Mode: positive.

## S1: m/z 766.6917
55.0547: 13 (C4H7+); 57.0704: 66 (C4H9+); 67.0546: 39 (C5H7+); 69.0702: 35 (C5H9+); 71.0858: 67 (C5H11+); 81.0701: 70 (C6H9+); 83.0857: 38 (C6H11+); 85.1013: 47 (C6H13+); 95.0856: 100 (C7H11+); 97.1013: 25 (C7H13+); 109.1012: 41 (C8H13+); 111.1169: 10 (C8H15+); 121.1012: 16 (C9H13+); 123.1169: 15 (C9H15+); 135.1167: 11 (C10H15+); 467.4097: 47 (C29H55O4+); 468.4131: 18; 493.4251: 11 (C31H57O4+)
Result: Lipid: TG 44:1 (C47H88O6, [M+NH4]+). Eluted at 7.6 min.

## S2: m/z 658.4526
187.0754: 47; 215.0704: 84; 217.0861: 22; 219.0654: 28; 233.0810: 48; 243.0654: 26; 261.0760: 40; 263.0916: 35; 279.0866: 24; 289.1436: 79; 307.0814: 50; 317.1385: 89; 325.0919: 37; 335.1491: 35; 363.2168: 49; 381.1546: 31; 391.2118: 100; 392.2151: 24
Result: Unassigned. Eluted at 7.2 min.

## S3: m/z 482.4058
71.0860: 7 (C5H11+); 89.0598: 100; 90.0631: 7; 91.8897: 7; 133.0860: 75; 145.8412: 7; 151.0969: 7 (C6H15O4+); 177.1123: 18; 195.1228: 7 (C8H19O5+); 211.2266: 6; 215.0304: 7; 239.1489: 8 (C10H23O6+); 266.3029: 7; 283.1751: 64 (C12H27O7+ (C13H29N lost)); 285.1751: 7; 296.3144: 6; 394.4809: 7; 405.3217: 7 (C22H45O6+ (C3H11NO lost))
Result: Ion C25H56NO7+, likely [M+NH4]+ of C25H52O7; structure open. Class: Organooxygen compounds. Confidence 0.95. Eluted at 7.1 min.
Possible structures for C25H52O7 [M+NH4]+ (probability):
  CCCCCCCCCCCCCOCCOCCOCCOCCOCCOCCO: 50%
  other: 50%

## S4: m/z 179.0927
56.0137: 11 (C2H2NO+ (C6H9N3 lost)); 68.0499: 7 (C4H6N+ (C4H5N3O lost)); 95.0605: 28 (C5H7N2+ (C3H4N2O lost)); 96.0556: 7 (C4H6N3+ (C4H5NO lost)); 97.0398: 10 (C4H5N2O+ (C4H6N2 lost)); 97.0760: 5 (C5H9N2+ (C3H2N2O lost)); 99.0553: 6 (C4H7N2O+ (C4H4N2 lost)); 110.0714: 9 (C5H8N3+ (C3H3NO lost)); 112.0869: 5 (C5H10N3+ (C3HNO lost)); 120.0557: 7 (C6H6N3+ (C2H5NO lost)); 122.0713: 7 (C6H8N3+ (C2H3NO lost)); 136.0869: 9 (C7H10N3+ (HNCO lost)); 137.0823: 100 (C6H9N4+ (C2H2O lost)); 138.0857: 7; 138.1027: 8; 161.0824: 10 (C8H9N4+ (H2O lost)); 162.1026: 3; 179.0929: 16 (C8H11N4O+ precursor)
Result: The ion is C8H11N4O+. Confidence 1.00. Eluted at 7.2 min.

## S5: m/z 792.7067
55.0548: 15 (C4H7+); 57.0704: 62 (C4H9+); 67.0546: 47 (C5H7+); 69.0703: 31 (C5H9+); 71.0859: 48 (C5H11+); 81.0701: 80 (C6H9+); 83.0857: 35 (C6H11+); 85.1013: 35 (C6H13+); 93.0701: 13 (C7H9+); 95.0856: 100 (C7H11+); 97.1013: 26 (C7H13+); 109.1013: 58 (C8H13+); 121.1012: 16 (C9H13+); 123.1169: 23 (C9H15+); 135.1168: 19 (C10H15+); 493.4254: 23 (C31H57O4+); 494.4295: 13; 495.4408: 41 (C31H59O4+)
Result: [M+NH4]+ of TG 46:2, C49H90O6 (rule-based lipid annotation). Sum composition; the individual chains are not resolved. Eluted at 7.0 min.

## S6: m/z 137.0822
55.0296: 34 (C2H3N2+ (C4H6N2 lost)); 55.0422: 23; 56.0500: 96 (C3H6N+ (C3H3N3 lost)); 69.0451: 11 (C3H5N2+ (C3H4N2 lost)); 80.0497: 6 (C5H6N+ (CH3N3 lost)); 81.0450: 9 (C4H5N2+ (C2H4N2 lost)); 82.0654: 6 (C5H8N+ (CHN3 lost)); 83.0605: 14 (C4H7N2+ (C2H2N2 lost)); 95.0604: 38 (C5H7N2+ (CH2N2 lost)); 96.0557: 100 (C4H6N3+ (C2H3N lost)); 97.0760: 20 (C5H9N2+ (CN2 lost)); 98.0475: 15; 98.0712: 7 (C4H8N3+ (C2HN lost)); 108.0557: 9 (C5H6N3+ (CH3N lost)); 109.0761: 13; 110.0714: 13 (C5H8N3+ (HCN lost)); 121.0760: 18; 137.0823: 45 (C6H9N4+ precursor)
Result: The ion is C6H9N4+. Confidence 0.99. Eluted at 7.2 min.

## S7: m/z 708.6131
57.0704: 66 (C4H9+); 67.0546: 38 (C5H7+); 69.0702: 17 (C5H9+); 71.0858: 54 (C5H11+); 81.0701: 72 (C6H9+); 83.0856: 16 (C6H11+); 85.1013: 29 (C6H13+); 95.0856: 85 (C7H11+); 99.0804: 13 (C6H11O+); 109.1013: 46 (C8H13+); 123.1168: 16 (C9H15+); 155.1431: 20 (C10H19O+); 183.1745: 16 (C12H23O+); 184.0735: 27; 411.3473: 100 (C25H47O4+); 412.3500: 26; 491.4103: 24 (C31H55O4+); 519.4398: 20 (C33H59O4+ (C10H23NO2 lost))
Result: Lipid: TG 40:2 (C43H78O6, [M+NH4]+). Only the total of carbons and double bonds is known. Eluted at 7.1 min.

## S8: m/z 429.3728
57.0704: 9 (C4H9+); 71.0858: 7 (C5H11+); 81.0701: 3; 83.0857: 2; 85.1013: 4 (C6H13+); 95.0856: 3; 109.1012: 3; 149.0962: 6 (C10H13O+); 163.1118: 12 (C11H15O+); 164.0833: 21 (C10H12O2+•); 165.0911: 100 (C10H13O2+); 166.0942: 8; 175.1118: 4; 177.0911: 6 (C11H13O2+); 191.1067: 7 (C12H15O2+); 205.1224: 11 (C13H17O2+); 219.1382: 4 (C14H19O2+); 429.3730: 12 (C29H49O2+ precursor)
Result: The ion is C29H49O2+. Class: Prenol lipids. Confidence 0.98. Eluted at 7.2 min.
Possible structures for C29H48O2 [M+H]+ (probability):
  Cc1c(C)c2c(c(C)c1O)CCC(C)(C=CCC(C)CCCC(C)CCCC(C)C)O2: 26%
  other: 74%

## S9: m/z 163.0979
54.0344: 32 (C3H4N+ (C5H7N3 lost)); 81.0449: 49 (C4H5N2+ (C4H6N2 lost)); 82.0527: 100; 83.0242: 18; 83.0561: 5; 83.0606: 3; 95.0605: 3; 98.0713: 4 (C4H8N3+ (C4H3N lost)); 121.0634: 8; 122.0713: 32 (C6H8N3+ (C2H3N lost)); 123.0791: 97 (C6H9N3+•); 124.0507: 6; 124.0825: 6; 124.0870: 7 (C6H10N3+ (C2HN lost)); 136.0870: 6 (C7H10N3+ (HCN lost)); 140.0819: 14; 148.0871: 3; 163.0979: 36 (C8H11N4+ precursor)
Result: The ion is C8H11N4+. Confidence 1.00. Eluted at 7.2 min.

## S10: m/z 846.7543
55.0548: 23 (C4H7+); 57.0704: 52 (C4H9+); 67.0546: 57 (C5H7+); 69.0702: 43 (C5H9+); 71.0858: 33 (C5H11+); 79.0544: 14 (C6H7+); 81.0701: 89 (C6H9+); 83.0857: 29 (C6H11+); 85.1013: 22 (C6H13+); 93.0700: 22 (C7H9+); 95.0856: 100 (C7H11+); 97.1012: 31 (C7H13+); 107.0856: 16 (C8H11+); 109.1013: 47 (C8H13+); 121.1012: 23 (C9H13+); 123.1169: 21 (C9H15+); 135.1168: 21 (C10H15+); 549.4877: 18 (C35H65O4+)
Result: Ion C53H100NO6+, likely [M+NH4]+ of C53H96O6; structure open. Class: Glycerolipids. Confidence 0.98. Eluted at 7.1 min.

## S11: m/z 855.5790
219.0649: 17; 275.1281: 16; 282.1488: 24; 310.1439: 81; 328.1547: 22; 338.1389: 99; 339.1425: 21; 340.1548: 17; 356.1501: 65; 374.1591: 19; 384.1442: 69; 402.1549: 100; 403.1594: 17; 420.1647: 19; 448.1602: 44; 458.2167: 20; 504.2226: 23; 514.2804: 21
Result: No annotation. Eluted at 7.3 min.

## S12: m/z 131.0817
59.0609: 7 (C2H7N2+ (C3H4O2 lost)); 70.0656: 3; 71.0607: 2; 72.0446: 3; 72.0812: 21 (C4H10N+ (CHNO2 lost)); 74.0479: 4; 74.0968: 3; 85.0762: 100 (C4H9N2+ (CH2O2 lost)); 86.0795: 6; 86.0967: 6; 88.0758: 9 (C4H10NO+ (HNCO lost)); 98.0714: 4; 114.0913: 2
Result: Ion C5H11N2O2+, likely [M+H]+ of C5H10N2O2; structure open. Confidence 0.98. Eluted at 7.1 min.
Possible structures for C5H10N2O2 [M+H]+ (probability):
  5-methylpyrazolidine-3-carboxylic acid, CC1CC(C(=O)O)NN1: 40%
  O=C(O)C1CCCNN1: 12%
  2-(ethyldiazenyl)propanoic acid, CCN=NC(C)C(=O)O: 8%
  piperazine-2-carboxylic acid, O=C(O)C1CNCCN1: 6%
  1-amino-l-proline, NN1CCCC1C(=O)O: 5%
  other: 29%

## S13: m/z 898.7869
55.0548: 24 (C4H7+); 57.0704: 21 (C4H9+); 67.0546: 79 (C5H7+); 69.0703: 41 (C5H9+); 71.0858: 11 (C5H11+); 79.0545: 23 (C6H7+); 81.0701: 100 (C6H9+); 83.0857: 39 (C6H11+); 91.0544: 13 (C7H7+); 93.0700: 38 (C7H9+); 95.0856: 99 (C7H11+); 97.1013: 29 (C7H13+); 107.0856: 24 (C8H11+); 109.1013: 42 (C8H13+); 119.0855: 12 (C9H11+); 121.1012: 32 (C9H13+); 123.1168: 17 (C9H15+); 135.1169: 18 (C10H15+)
Result: Ion C57H104NO6+, likely [M+NH4]+ of C57H100O6; structure open. Class: Glycerolipids. Confidence 0.91. Eluted at 7.1 min.

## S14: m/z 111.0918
54.0344: 6 (C3H4N+ (C3H7N lost)); 56.0500: 8 (C3H6N+ (C3H5N lost)); 58.0531: 12; 59.0609: 2 (C2H7N2+ (C4H4 lost)); 68.0499: 10 (C4H6N+ (C2H5N lost)); 69.0451: 20 (C3H5N2+ (C3H6 lost)); 70.0404: 6; 70.0655: 27 (C4H8N+ (C2H3N lost)); 71.0608: 37 (C3H7N2+ (C3H4 lost)); 81.0450: 7 (C4H5N2+ (C2H6 lost)); 82.0654: 2 (C5H8N+ (CH3N lost)); 83.0605: 8 (C4H7N2+ (C2H4 lost)); 85.0762: 5 (C4H9N2+ (C2H2 lost)); 88.0043: 6; 93.0447: 3; 94.0652: 3 (C6H8N+ (NH3 lost)); 95.0605: 10 (C5H7N2+ (CH4 lost)); 111.0918: 100 (C6H11N2+ precursor)
Result: The ion is C6H11N2+. Confidence 1.00. Eluted at 7.4 min.

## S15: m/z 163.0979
54.0344: 41 (C3H4N+ (C5H7N3 lost)); 81.0449: 46 (C4H5N2+ (C4H6N2 lost)); 82.0527: 100; 83.0242: 18; 83.0561: 5; 83.0605: 3; 95.0604: 3; 98.0714: 4 (C4H8N3+ (C4H3N lost)); 121.0635: 6; 122.0713: 29 (C6H8N3+ (C2H3N lost)); 123.0791: 89 (C6H9N3+•); 124.0506: 4; 124.0825: 6; 124.0870: 6 (C6H10N3+ (C2HN lost)); 136.0870: 5 (C7H10N3+ (HCN lost)); 140.0819: 13; 148.0869: 2; 163.0979: 28 (C8H11N4+ precursor)
Result: The ion is C8H11N4+. Confidence 1.00. Eluted at 7.5 min.

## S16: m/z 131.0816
59.0609: 3; 62.9296: 4; 72.0812: 14 (C4H10N+ (CHNO2 lost)); 74.0968: 5; 84.0809: 4; 85.0762: 100 (C4H9N2+ (CH2O2 lost)); 86.0714: 3; 86.0795: 6; 86.0966: 4; 87.0919: 3; 88.0044: 11; 98.0072: 4; 98.0714: 4; 100.0140: 3; 109.8853: 3; 115.9643: 5; 121.9663: 4; 123.0117: 3
Result: Ion C5H11N2O2+, likely [M+H]+ of C5H10N2O2; structure open. Confidence 0.90. Eluted at 7.4 min.
Possible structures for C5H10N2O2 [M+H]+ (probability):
  O=C(O)C1CCCNN1: 14%
  5-methylpyrazolidine-3-carboxylic acid, CC1CC(C(=O)O)NN1: 13%
  piperazine-2-carboxylic acid, O=C(O)C1CNCCN1: 8%
  1-amino-l-proline, NN1CCCC1C(=O)O: 5%
  other: 60%

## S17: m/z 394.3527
60.0448: 8; 62.0464: 5; 71.0858: 5 (C5H11+); 80.9118: 4; 89.0598: 100; 95.0855: 4 (C7H11+); 101.1037: 4; 106.8499: 4; 107.0703: 8 (C4H11O3+); 133.0859: 41; 151.0967: 6 (C6H15O4+); 177.1122: 9; 195.1228: 96 (C8H19O5+ (C13H29N lost)); 196.1258: 10; 220.9924: 5; 224.8574: 5; 288.0353: 5; 391.9960: 4
Result: Ion C21H48NO5+, likely [M+NH4]+ of C21H44O5; structure open. Class: Organooxygen compounds. Confidence 0.96. Eluted at 7.0 min.
Possible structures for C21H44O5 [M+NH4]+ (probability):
  2-[2-[2-(2-tridecoxyethoxy)ethoxy]ethoxy]ethanol, CCCCCCCCCCCCCOCCOCCOCCOCCO: 13%
  2-[2-[2-(2-tridecan-7-yloxyethoxy)ethoxy]ethoxy]ethanol, CCCCCCC(CCCCCC)OCCOCCOCCOCCO: 6%
  CCCCCCCCCCCC(C)OCCOCCOCCOCCO (in silico): 4%
  other: 77%

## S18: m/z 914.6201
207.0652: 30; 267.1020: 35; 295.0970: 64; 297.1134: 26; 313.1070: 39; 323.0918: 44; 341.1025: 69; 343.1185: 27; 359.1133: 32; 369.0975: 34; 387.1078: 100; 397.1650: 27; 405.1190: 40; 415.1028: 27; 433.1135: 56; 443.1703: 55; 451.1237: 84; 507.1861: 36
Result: Not annotated. Eluted at 7.6 min.

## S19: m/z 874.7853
55.0548: 24 (C4H7+); 57.0704: 52 (C4H9+); 67.0546: 64 (C5H7+); 69.0703: 47 (C5H9+); 71.0859: 33 (C5H11+); 79.0545: 15 (C6H7+); 81.0701: 100 (C6H9+); 83.0857: 46 (C6H11+); 85.1014: 24 (C6H13+); 93.0700: 27 (C7H9+); 95.0856: 100 (C7H11+); 97.1013: 29 (C7H13+); 109.1013: 51 (C8H13+); 121.1013: 31 (C9H13+); 123.1169: 22 (C9H15+); 135.1169: 21 (C10H15+); 575.5036: 18 (C37H67O4+); 577.5197: 26 (C37H69O4+)
Result: Lipid: TG 52:3 (C55H100O6, [M+NH4]+). Eluted at 7.3 min.

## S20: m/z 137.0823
55.0296: 29 (C2H3N2+ (C4H6N2 lost)); 55.0422: 22; 56.0500: 100 (C3H6N+ (C3H3N3 lost)); 69.0451: 9 (C3H5N2+ (C3H4N2 lost)); 79.0293: 7 (C4H3N2+ (C2H6N2 lost)); 80.0497: 8 (C5H6N+ (CH3N3 lost)); 81.0449: 7 (C4H5N2+ (C2H4N2 lost)); 95.0604: 29 (C5H7N2+ (CH2N2 lost)); 96.0557: 87 (C4H6N3+ (C2H3N lost)); 97.0398: 7; 97.0762: 23 (C5H9N2+ (CN2 lost)); 98.0476: 14; 98.0714: 12 (C4H8N3+ (C2HN lost)); 109.0761: 11; 110.0714: 11 (C5H8N3+ (HCN lost)); 121.0761: 15; 122.0713: 8; 137.0823: 35 (C6H9N4+ precursor)
Result: The ion is C6H9N4+. Confidence 0.96. Eluted at 7.6 min.

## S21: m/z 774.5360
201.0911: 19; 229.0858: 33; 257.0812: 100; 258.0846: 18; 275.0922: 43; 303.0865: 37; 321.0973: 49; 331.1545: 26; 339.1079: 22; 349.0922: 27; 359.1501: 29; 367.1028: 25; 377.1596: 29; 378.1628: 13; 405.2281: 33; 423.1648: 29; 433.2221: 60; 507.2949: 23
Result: No confident match or formula. Eluted at 7.3 min.

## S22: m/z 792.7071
57.0704: 57 (C4H9+); 67.0546: 48 (C5H7+); 69.0702: 32 (C5H9+); 71.0859: 53 (C5H11+); 81.0701: 84 (C6H9+); 83.0857: 40 (C6H11+); 85.1014: 35 (C6H13+); 95.0856: 100 (C7H11+); 97.1013: 29 (C7H13+); 109.1013: 58 (C8H13+); 121.1012: 22 (C9H13+); 123.1169: 22 (C9H15+); 493.4257: 52 (C31H57O4+); 494.4288: 26; 495.4409: 76 (C31H59O4+); 496.4453: 24; 519.4409: 21 (C33H59O4+); 521.4569: 20 (C33H61O4+)
Result: [M+NH4]+ of TG 46:2, C49H90O6 (rule-based lipid annotation). Eluted at 7.4 min.

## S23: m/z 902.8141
55.0548: 36 (C4H7+); 57.0704: 33 (C4H9+); 67.0546: 59 (C5H7+); 69.0702: 57 (C5H9+); 71.0858: 19 (C5H11+); 79.0545: 15 (C6H7+); 81.0701: 86 (C6H9+); 83.0857: 50 (C6H11+); 93.0699: 28 (C7H9+); 95.0856: 100 (C7H11+); 97.1013: 42 (C7H13+); 107.0856: 16 (C8H11+); 109.1012: 50 (C8H13+); 121.1012: 43 (C9H13+); 123.1167: 19 (C9H15+); 135.1169: 33 (C10H15+); 149.1327: 19 (C11H17+); 265.2528: 17 (C18H33O+)
Result: Ion C57H108NO6+, likely [M+NH4]+ of C57H104O6; structure open. Class: Glycerolipids. Confidence 0.95. Eluted at 7.2 min.

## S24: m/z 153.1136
59.0609: 12 (C2H7N2+ (C5H6N2 lost)); 70.0404: 24; 70.0655: 17 (C4H8N+ (C3H5N3 lost)); 72.0447: 29; 85.0398: 25; 85.0762: 15 (C4H9N2+ (C3H4N2 lost)); 95.0604: 29 (C5H7N2+ (C2H6N2 lost)); 108.0445: 15; 110.0714: 29 (C5H8N3+ (C2H5N lost)); 111.0666: 35 (C4H7N4+ (C3H6 lost)); 111.0792: 14; 111.0918: 38 (C6H11N2+ (CH2N2 lost)); 112.0506: 87; 112.0870: 100 (C5H10N3+ (C2H3N lost)); 126.0551: 15; 136.0871: 36 (C7H10N3+ (NH3 lost)); 138.0661: 16; 153.1137: 54 (C7H13N4+ precursor)
Result: The ion is C7H13N4+. Confidence 0.99. Eluted at 7.4 min.

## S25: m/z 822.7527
55.0548: 21 (C4H7+); 57.0704: 76 (C4H9+); 67.0546: 46 (C5H7+); 69.0703: 48 (C5H9+); 71.0859: 63 (C5H11+); 81.0701: 69 (C6H9+); 83.0858: 42 (C6H11+); 85.1014: 35 (C6H13+); 95.0856: 100 (C7H11+); 97.1013: 33 (C7H13+); 109.1013: 54 (C8H13+); 111.1169: 14 (C8H15+); 121.1012: 18 (C9H13+); 123.1169: 24 (C9H15+); 135.1169: 14 (C10H15+); 522.4600: 14; 523.4717: 29 (C33H63O4+); 549.4874: 14 (C35H65O4+)
Result: [M+NH4]+ of TG 48:1, C51H96O6 (rule-based lipid annotation). Eluted at 7.4 min.

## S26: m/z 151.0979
67.0295: 11 (C3H3N2+ (C4H8N2 lost)); 68.0499: 12 (C4H6N+ (C3H5N3 lost)); 69.0451: 30 (C3H5N2+ (C4H6N2 lost)); 70.0403: 9; 83.0606: 8 (C4H7N2+ (C3H4N2 lost)); 85.0398: 10; 93.0447: 9 (C5H5N2+ (C2H6N2 lost)); 95.0605: 8 (C5H7N2+ (C2H4N2 lost)); 109.0760: 22 (C6H9N2+ (CH2N2 lost)); 110.0714: 77 (C5H8N3+ (C2H3N lost)); 111.0666: 12 (C4H7N4+ (C3H4 lost)); 111.0792: 81; 112.0507: 22; 112.0869: 27 (C5H10N3+ (C2HN lost)); 122.0714: 19 (C6H8N3+ (CH3N lost)); 124.0870: 22 (C6H10N3+ (HCN lost)); 134.0714: 22 (C7H8N3+ (NH3 lost)); 151.0980: 100 (C7H11N4+ precursor)
Result: The ion is C7H11N4+. Confidence 0.99. Eluted at 7.2 min.

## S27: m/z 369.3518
69.0703: 18 (C5H9+); 71.0859: 17 (C5H11+); 81.0701: 47 (C6H9+); 83.0858: 27 (C6H11+); 95.0856: 60 (C7H11+); 107.0856: 17 (C8H11+); 109.1012: 50 (C8H13+); 121.1012: 25 (C9H13+); 123.1168: 17 (C9H15+); 135.1169: 60 (C10H15+); 147.1169: 84 (C11H15+); 149.1328: 21 (C11H17+); 161.1326: 76 (C12H17+); 175.1481: 36 (C13H19+ (C14H26 lost)); 189.1639: 16 (C14H21+ (C13H24 lost)); 215.1797: 16 (C16H23+ (C11H22 lost)); 243.2106: 17 (C18H27+ (C9H18 lost)); 369.3522: 100 (C27H45+ precursor)
Result: The ion is C27H45+. Confidence 1.00. Eluted at 7.2 min.

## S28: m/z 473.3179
57.0704: 11 (C4H9+); 249.0677: 34 (C13H14O3P+); 250.0713: 3; 305.1302: 59 (C17H22O3P+ (C12H24 lost)); 306.1336: 10; 361.1930: 100 (C21H30O3P+ (C8H16 lost)); 362.1966: 25; 417.2554: 20 (C25H38O3P+ (C4H8 lost)); 418.2580: 5; 473.3185: 2 (C29H46O3P+ precursor)
Result: Ion C29H46O3P+, likely [M+H]+ of C29H45O3P; structure open. Class: Benzene and substituted derivatives. Confidence 0.94. Eluted at 7.2 min.
Possible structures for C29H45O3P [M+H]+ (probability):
  CC(C)(C)c1ccc(OP(C)(=O)Oc2ccc(C(C)(C)C)cc2C(C)(C)C)c(C(C)(C)C)c1: 25%
  bis(2,4-ditert-butylphenyl) methyl phosphite, COP(Oc1ccc(C(C)(C)C)cc1C(C)(C)C)Oc1ccc(C(C)(C)C)cc1C(C)(C)C: 14%
  Cc1cc(C(C)(C)C)c(OP(O)Oc2ccc(C(C)(C)C)cc2C(C)(C)C)c(C(C)(C)C)c1: 11%
  other: 50%

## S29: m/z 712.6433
57.0704: 100 (C4H9+); 67.0546: 28 (C5H7+); 69.0702: 15 (C5H9+); 71.0859: 72 (C5H11+); 81.0701: 46 (C6H9+); 83.0857: 26 (C6H11+); 85.1013: 47 (C6H13+); 95.0856: 82 (C7H11+); 97.1013: 16 (C7H13+); 109.1012: 56 (C8H13+); 123.1167: 15 (C9H15+); 270.1122: 15; 288.1228: 15; 344.1122: 23; 362.1237: 23; 380.1337: 16; 467.4103: 19 (C29H55O4+); 495.4405: 16 (C31H59O4+)
Result: Ion formula probably C43H86NO6+. Eluted at 7.0 min.

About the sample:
Sample origin: Homo sapiens
Mass spectrometer: Q Exactive
Study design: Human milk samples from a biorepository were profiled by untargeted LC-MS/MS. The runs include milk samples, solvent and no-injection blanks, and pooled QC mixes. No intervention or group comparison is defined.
Material: human milk
Keywords: Human milk, Breastmilk
Accession: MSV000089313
